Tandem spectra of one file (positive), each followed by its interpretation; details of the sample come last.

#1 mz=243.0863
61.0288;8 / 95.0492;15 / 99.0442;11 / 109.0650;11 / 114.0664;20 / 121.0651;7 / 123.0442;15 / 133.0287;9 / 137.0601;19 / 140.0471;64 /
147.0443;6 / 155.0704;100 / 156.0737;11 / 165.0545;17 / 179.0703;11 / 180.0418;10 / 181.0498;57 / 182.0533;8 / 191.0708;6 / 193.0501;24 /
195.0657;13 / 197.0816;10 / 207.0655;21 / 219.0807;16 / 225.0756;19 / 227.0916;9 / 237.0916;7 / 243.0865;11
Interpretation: Assigned ions: 193.0501 C10H9O4+, 181.0498 C9H9O4+, 155.0704 C8H11O3+. Likely formula C11H14O6 ([M+H]+, ion C11H15O6+). Likely class: Organooxygen compounds. Retention 1.2 min.
Possible structures for C11H14O6 [M+H]+ (probability): 2,3-dihydroxy-1-(4-hydroxy-3,5-dimethoxyphenyl)propan-1-one, COc1cc(C(=O)C(O)CO)cc(OC)c1O: 0.48; methyl 2-hydroxy-2-(4-hydroxy-3,5-dimethoxyphenyl)acetate, COC(=O)C(O)c1cc(OC)c(O)c(OC)c1: 0.04; other: 0.48

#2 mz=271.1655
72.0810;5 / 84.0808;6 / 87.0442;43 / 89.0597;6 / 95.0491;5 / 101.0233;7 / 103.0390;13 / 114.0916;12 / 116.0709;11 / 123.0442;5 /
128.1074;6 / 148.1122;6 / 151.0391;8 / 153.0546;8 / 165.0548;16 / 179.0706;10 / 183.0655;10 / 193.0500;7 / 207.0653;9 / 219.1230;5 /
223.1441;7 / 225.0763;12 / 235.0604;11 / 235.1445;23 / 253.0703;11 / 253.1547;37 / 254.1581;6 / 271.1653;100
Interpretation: Ion formula probably C13H23N2O4+. Another ion of the same compound would help confirm this. Retention 0.9 min.

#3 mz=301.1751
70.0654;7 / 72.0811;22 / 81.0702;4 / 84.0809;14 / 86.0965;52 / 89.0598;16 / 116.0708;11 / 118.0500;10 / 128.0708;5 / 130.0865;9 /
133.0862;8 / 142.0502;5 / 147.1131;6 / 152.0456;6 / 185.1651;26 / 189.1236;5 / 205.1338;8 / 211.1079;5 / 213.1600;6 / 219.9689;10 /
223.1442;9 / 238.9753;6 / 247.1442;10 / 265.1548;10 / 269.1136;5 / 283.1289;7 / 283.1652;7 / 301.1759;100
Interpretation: Main product ions: 185.1651 C10H21N2O+, 89.0598 C4H9O2+, 86.0965 C5H12N+, 72.0811 C4H10N+. The ion is C14H25N2O5+. Retention 0.8 min.

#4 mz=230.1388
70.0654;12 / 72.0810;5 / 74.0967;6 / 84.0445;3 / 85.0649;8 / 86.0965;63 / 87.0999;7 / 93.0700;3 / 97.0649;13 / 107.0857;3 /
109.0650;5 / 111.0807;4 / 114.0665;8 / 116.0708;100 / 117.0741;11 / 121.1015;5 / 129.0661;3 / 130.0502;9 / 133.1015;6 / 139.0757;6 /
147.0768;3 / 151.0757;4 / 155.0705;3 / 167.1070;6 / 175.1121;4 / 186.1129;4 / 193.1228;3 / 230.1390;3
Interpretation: Fragment formulas: 116.0708 C5H10NO2+, 97.0649 C6H9O+, 86.0965 C5H12N+, 70.0654 C4H8N+. The ion is C11H20NO4+. Likely class: Carboxylic acids and derivatives. Retention 1.1 min.

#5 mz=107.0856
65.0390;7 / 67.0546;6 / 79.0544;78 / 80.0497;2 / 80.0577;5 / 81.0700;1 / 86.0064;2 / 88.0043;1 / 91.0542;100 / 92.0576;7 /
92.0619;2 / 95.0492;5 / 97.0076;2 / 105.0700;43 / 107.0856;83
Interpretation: Assigned ions: 91.0542 C7H7+, 79.0544 C6H7+, 67.0546 C5H7+, 65.0390 C5H5+. The ion is C8H11+. Retention 0.9 min.

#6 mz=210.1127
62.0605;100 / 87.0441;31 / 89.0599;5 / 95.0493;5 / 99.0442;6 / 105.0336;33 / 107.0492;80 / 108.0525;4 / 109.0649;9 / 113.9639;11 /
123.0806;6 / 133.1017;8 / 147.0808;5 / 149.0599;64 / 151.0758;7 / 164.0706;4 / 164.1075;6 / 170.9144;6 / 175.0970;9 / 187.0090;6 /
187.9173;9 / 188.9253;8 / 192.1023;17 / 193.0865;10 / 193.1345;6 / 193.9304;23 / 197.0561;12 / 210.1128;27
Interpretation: Peaks explained: 192.1023 C11H14NO2+, 149.0599 C9H9O2+, 107.0492 C7H7O+, 105.0336 C7H5O+, 87.0441 C4H7O2+, 62.0605 C2H8NO+. The ion is C11H16NO3+. Retention 1.2 min.
Possible structures for C11H15NO3 [M+H]+ (probability): NCCOC(=O)CCc1ccccc1O: 0.06; N-(2-hydroxyethyl)-3-(4-hydroxyphenyl)propanamide, O=C(CCc1ccc(O)cc1)NCCO: 0.05; N-(2-hydroxyethyl)-3-(2-hydroxyphenyl)propanamide, O=C(CCc1ccccc1O)NCCO: 0.04; other: 0.85

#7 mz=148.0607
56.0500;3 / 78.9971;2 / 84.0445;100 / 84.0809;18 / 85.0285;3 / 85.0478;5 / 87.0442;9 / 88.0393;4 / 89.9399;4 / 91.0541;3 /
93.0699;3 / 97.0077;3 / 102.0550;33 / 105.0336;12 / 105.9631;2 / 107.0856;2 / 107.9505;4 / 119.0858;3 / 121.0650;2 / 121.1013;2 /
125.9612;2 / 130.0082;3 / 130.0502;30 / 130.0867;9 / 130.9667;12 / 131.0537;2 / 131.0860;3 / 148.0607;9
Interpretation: Tentative: glutamic acid (C5H9NO4, [M+H]+), NC(CCC(=O)O)C(=O)O, or a close isomer. Compound class: Organic acids and derivatives > Carboxylic acids and derivatives. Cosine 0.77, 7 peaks. Retention 1.1 min.

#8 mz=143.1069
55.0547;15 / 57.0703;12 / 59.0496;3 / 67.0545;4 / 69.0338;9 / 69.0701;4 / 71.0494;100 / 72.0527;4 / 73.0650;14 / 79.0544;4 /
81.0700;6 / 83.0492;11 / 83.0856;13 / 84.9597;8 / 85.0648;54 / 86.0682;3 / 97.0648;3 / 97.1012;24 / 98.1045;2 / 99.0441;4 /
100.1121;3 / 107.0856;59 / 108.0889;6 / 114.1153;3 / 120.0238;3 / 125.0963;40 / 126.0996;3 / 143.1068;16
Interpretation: Fragments: 125.0963 C8H13O+, 107.0856 C8H11+, 85.0648 C5H9O+, 71.0494 C4H7O+. The ion is C8H15O2+. Retention 0.9 min.

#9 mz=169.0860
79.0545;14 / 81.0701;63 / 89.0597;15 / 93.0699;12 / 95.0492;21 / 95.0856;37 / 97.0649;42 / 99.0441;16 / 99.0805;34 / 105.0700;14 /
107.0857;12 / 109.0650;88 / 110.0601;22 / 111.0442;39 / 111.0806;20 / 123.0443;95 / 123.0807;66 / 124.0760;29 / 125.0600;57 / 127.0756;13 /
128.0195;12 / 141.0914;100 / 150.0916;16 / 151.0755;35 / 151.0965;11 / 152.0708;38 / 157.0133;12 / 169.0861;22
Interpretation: Peaks explained: 141.0914 C8H13O2+, 123.0443 C7H7O2+. The ion is C9H13O3+. Retention 0.9 min.

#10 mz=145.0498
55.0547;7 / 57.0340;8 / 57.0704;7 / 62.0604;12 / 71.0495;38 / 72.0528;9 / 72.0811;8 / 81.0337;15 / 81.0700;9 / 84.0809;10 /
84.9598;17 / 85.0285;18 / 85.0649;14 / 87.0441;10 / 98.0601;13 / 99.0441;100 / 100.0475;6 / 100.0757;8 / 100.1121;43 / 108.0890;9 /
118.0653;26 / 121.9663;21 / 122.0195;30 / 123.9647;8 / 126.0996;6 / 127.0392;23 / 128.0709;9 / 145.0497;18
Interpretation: Main product ions: 127.0392 C6H7O3+, 99.0441 C5H7O2+, 85.0285 C4H5O2+, 71.0495 C4H7O+. The ion is C6H9O4+. Retention 1.1 min.

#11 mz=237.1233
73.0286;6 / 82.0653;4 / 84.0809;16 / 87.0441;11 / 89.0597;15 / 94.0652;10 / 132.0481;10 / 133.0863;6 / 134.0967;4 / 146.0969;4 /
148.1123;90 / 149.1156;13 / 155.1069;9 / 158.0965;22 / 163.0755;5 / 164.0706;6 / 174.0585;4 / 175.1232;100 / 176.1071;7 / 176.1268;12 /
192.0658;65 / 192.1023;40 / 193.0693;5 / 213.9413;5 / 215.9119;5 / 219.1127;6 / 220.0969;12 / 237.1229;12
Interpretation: Fragments: 192.0658 C10H10NO3+, 175.1232 C11H15N2+, 148.1123 C10H14N+. The ion is C12H17N2O3+. Retention 0.8 min.
Possible structures for C12H18N2O4 [M+H-H2O]+ (probability): pyrraline, NC(CCCCn1c(C=O)ccc1CO)C(=O)O: 0.15; other: 0.85

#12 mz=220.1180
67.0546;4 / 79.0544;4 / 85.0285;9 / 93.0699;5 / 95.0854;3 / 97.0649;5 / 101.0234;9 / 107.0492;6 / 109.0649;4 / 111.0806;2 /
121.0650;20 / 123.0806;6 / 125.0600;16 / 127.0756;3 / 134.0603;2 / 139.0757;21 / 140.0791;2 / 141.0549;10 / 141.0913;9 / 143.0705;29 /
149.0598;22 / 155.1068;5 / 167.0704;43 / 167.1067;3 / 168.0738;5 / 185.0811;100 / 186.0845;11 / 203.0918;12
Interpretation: Peaks explained: 185.0811 C9H13O4+, 167.0704 C9H11O3+. The ion is C9H18NO5+. Retention 0.8 min.

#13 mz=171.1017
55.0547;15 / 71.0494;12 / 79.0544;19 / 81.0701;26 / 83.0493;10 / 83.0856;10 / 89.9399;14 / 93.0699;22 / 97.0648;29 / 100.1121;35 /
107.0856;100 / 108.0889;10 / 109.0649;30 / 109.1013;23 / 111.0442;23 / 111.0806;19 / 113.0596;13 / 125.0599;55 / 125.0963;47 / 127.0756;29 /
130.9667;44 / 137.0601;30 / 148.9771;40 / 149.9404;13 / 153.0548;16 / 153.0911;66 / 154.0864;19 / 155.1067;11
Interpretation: Likely formula C9H14O3 ([M+H]+, ion C9H15O3+). Retention 1.2 min.

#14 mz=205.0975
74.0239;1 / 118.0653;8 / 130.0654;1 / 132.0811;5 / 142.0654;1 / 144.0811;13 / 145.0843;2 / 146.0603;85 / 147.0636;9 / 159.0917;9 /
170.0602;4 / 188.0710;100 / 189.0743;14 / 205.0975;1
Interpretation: Peaks explained: 188.0710 C11H10NO2+, 146.0603 C9H8NO+. Neutral formula C11H12N2O2 ([M+H]+); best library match Tryptophan, SMILES NC(Cc1c[nH]c2ccccc12)C(=O)O. The isomer O=C(O)CNCc1c[nH]c2ccccc12 fits about as well. Belongs to Organoheterocyclic compounds / Indoles and derivatives. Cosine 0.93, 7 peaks. Retention 1.0 min.

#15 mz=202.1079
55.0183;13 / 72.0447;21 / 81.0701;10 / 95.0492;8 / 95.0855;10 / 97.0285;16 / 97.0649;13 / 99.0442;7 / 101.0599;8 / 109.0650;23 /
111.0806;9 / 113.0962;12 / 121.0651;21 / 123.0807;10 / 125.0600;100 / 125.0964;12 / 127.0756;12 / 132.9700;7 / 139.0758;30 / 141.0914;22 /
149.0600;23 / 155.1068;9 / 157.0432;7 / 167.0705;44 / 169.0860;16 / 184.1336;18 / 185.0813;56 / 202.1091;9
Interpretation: Peaks explained: 185.0813 C9H13O4+, 167.0705 C9H11O3+, 125.0600 C7H9O2+. The ion is C9H16NO4+. Retention 1.0 min.

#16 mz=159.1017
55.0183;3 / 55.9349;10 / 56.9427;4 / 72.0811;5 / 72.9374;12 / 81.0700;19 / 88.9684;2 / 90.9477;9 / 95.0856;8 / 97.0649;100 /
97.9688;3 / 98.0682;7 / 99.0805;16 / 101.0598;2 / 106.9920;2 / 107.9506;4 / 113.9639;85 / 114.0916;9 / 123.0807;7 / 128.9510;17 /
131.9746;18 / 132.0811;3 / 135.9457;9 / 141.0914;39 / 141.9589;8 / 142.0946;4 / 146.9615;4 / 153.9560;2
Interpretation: Fragments: 141.0914 C8H13O2+, 123.0807 C8H11O+, 99.0805 C6H11O+, 97.0649 C6H9O+, 95.0856 C7H11+, 81.0700 C6H9+. Likely formula C8H14O3 ([M+H]+, ion C8H15O3+). Retention 1.1 min.

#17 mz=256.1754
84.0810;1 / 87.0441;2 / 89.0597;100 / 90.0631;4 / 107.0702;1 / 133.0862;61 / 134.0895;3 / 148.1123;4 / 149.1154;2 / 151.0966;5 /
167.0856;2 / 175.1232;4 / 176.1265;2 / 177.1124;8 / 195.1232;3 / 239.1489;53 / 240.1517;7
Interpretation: Fragment formulas: 239.1489 C10H23O6+, 177.1124 C8H17O4+, 151.0966 C6H15O4+, 133.0862 C6H13O3+, 89.0597 C4H9O2+. pentaethylene glycol, OCCOCCOCCOCCOCCO; C10H22O6, [M+NH4]+. No standard was run. Likely class: Organooxygen compounds. Retention 0.9 min.
Possible structures for C10H22O6 [M+NH4]+ (probability): pentaethylene glycol, OCCOCCOCCOCCOCCO: 0.91; other: 0.09

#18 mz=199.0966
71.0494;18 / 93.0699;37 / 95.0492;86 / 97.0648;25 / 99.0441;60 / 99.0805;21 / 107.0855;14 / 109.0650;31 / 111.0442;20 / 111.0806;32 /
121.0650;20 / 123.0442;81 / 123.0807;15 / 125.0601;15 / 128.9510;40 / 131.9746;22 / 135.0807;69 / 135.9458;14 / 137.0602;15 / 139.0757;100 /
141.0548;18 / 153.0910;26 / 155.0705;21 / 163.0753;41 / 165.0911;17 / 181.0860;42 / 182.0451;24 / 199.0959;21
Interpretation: Peaks explained: 181.0860 C10H13O3+, 139.0757 C8H11O2+, 135.0807 C9H11O+, 123.0442 C7H7O2+, 99.0441 C5H7O2+, 95.0492 C6H7O+. The ion is C10H15O4+. Retention 0.8 min.

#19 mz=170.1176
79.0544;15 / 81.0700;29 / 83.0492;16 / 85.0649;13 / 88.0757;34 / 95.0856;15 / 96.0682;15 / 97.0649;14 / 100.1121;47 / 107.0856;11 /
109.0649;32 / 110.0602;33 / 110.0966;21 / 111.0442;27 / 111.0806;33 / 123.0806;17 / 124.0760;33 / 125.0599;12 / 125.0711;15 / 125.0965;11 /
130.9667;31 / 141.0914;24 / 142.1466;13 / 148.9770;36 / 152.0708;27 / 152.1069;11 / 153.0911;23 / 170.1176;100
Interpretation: Assigned ions: 110.0602 C6H8NO+, 100.1121 C6H14N+, 88.0757 C4H10NO+. The ion is C9H16NO2+. Retention 0.9 min.

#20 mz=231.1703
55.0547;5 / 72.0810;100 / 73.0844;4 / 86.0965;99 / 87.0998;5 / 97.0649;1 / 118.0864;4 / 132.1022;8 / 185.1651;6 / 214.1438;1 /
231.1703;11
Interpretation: Level 2: ValylIsoleucine | C11H22N2O3 | [M+H]+ | CCC(C)C(NC(=O)C(N)C(C)C)C(=O)O The isomer Leucylvaline (CC(C)CC(N)C(=O)NC(C(=O)O)C(C)C) fits about as well. Belongs to Carboxylic acids and derivatives. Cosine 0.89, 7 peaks. Retention 0.9 min.

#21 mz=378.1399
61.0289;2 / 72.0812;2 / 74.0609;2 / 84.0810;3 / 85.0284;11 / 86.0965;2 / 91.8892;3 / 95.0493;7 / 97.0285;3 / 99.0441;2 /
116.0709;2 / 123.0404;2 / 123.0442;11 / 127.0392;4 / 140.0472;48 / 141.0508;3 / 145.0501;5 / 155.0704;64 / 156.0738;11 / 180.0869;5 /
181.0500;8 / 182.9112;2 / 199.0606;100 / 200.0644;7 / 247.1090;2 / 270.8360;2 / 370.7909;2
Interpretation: Assigned ions: 199.0606 C9H11O5+, 155.0704 C8H11O3+, 123.0442 C7H7O2+, 85.0284 C4H5O2+. [M+NH4]+ of C15H20O10: Glucosyringic acid, COc1cc(C(=O)O)cc(OC)c1OC1OC(CO)C(O)C(O)C1O, or an isomer much like it. Likely class: Tannins. Retention 1.0 min.
Possible structures for C15H20O10 [M+NH4]+ (probability): Glucosyringic acid, COc1cc(C(=O)O)cc(OC)c1OC1OC(CO)C(O)C(O)C1O: 0.40; Benzoic acid + 1O, 2MeO, O-Hex, COc1cc(C(=O)OC2OC(CO)C(O)C(O)C2O)cc(OC)c1O: 0.12; other: 0.48

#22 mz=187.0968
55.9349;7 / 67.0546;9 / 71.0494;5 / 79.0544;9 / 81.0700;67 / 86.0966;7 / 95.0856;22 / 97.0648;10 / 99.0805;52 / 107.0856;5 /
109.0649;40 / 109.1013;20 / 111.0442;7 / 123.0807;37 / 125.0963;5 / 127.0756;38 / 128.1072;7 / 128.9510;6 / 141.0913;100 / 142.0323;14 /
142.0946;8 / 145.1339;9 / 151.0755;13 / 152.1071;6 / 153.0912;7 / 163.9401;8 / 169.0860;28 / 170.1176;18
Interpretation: Peaks explained: 141.0913 C8H13O2+, 109.0649 C7H9O+, 99.0805 C6H11O+, 81.0700 C6H9+. The ion is C9H15O4+. Retention 0.8 min.

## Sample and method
Sample origin: Homo sapiens
MS platform: Q Exactive
Study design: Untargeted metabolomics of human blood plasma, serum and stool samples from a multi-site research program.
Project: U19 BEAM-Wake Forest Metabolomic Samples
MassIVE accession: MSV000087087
